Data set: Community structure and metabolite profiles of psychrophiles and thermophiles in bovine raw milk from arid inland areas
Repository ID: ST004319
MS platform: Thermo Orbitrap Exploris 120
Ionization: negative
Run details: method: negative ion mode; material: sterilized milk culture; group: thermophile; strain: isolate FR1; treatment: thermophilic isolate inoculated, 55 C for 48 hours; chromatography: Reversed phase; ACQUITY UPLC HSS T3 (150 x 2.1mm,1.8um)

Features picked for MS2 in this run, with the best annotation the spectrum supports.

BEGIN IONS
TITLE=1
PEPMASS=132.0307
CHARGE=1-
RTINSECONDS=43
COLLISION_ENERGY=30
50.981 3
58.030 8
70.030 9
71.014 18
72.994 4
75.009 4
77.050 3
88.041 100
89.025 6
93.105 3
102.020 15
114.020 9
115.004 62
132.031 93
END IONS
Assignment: The ion is C4H6NO4-. Class: Carboxylic acids and derivatives. Confidence 1.00.
Peak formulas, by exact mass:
m/z 132.031 C4H6NO4- (precursor)
m/z 115.004 C4H3O4- loss of NH3
m/z 114.020 C4H4NO3- loss of H2O
m/z 102.020 C3H4NO3- loss of CH2O
m/z 89.025 C3H5O3- loss of HNCO
m/z 88.041 C3H6NO2- loss of CO2
m/z 71.014 C3H3O2- loss of CH3NO2
m/z 70.030 C3H4NO- loss of CH2O3
m/z 58.030 C2H4NO- loss of C2H2O3

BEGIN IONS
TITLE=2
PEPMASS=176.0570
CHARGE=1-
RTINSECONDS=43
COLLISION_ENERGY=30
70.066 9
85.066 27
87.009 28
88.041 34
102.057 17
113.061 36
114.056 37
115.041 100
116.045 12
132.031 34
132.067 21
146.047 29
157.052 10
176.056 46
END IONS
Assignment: Likely formula C6H11NO5 ([M-H]-, ion C6H10NO5-). Class: Carboxylic acids and derivatives. Confidence 0.95.
Peak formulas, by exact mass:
m/z 176.056 C6H10NO5- (precursor)
m/z 146.047 C5H8NO4- loss of CH2O
m/z 132.067 C5H10NO3- loss of CO2
m/z 132.031 C4H6NO4- loss of C2H4O
m/z 115.041 C5H7O3- loss of CH3NO2
m/z 114.056 C5H8NO2- loss of CH2O3
m/z 102.057 C4H8NO2- loss of C2H2O3
m/z 88.041 C3H6NO2- loss of C3H4O3
m/z 87.009 C3H3O3- loss of C3H7NO2
m/z 85.066 C5H9O- loss of CHNO4
m/z 70.066 C4H8N-
Ranked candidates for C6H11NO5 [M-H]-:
0.31 2-(carboxymethylamino)-3-hydroxybutanoic acid, CC(O)C(NCC(=O)O)C(=O)O
0.10 N-(2-hydroxyethyl)iminodiacetic acid, O=C(O)CN(CCO)CC(=O)O
0.05 CC(NC(CO)C(=O)O)C(=O)O (in silico)
0.03 2-(1-hydroxyethylamino)butanedioic acid, CC(O)NC(CC(=O)O)C(=O)O
0.51 something else

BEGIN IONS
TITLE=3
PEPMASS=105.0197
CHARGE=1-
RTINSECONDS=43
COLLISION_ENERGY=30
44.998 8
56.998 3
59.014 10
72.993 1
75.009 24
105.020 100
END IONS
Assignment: The ion is C3H5O4-. Class: Organooxygen compounds. Confidence 1.00.
Peak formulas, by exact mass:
m/z 105.020 C3H5O4- (precursor)
m/z 75.009 C2H3O3- loss of CH2O
m/z 72.993 C2HO3- loss of CH4O
m/z 59.014 C2H3O2- loss of CH2O2
m/z 56.998 C2HO2- loss of CH4O2
m/z 44.998 CHO2- loss of C2H4O2
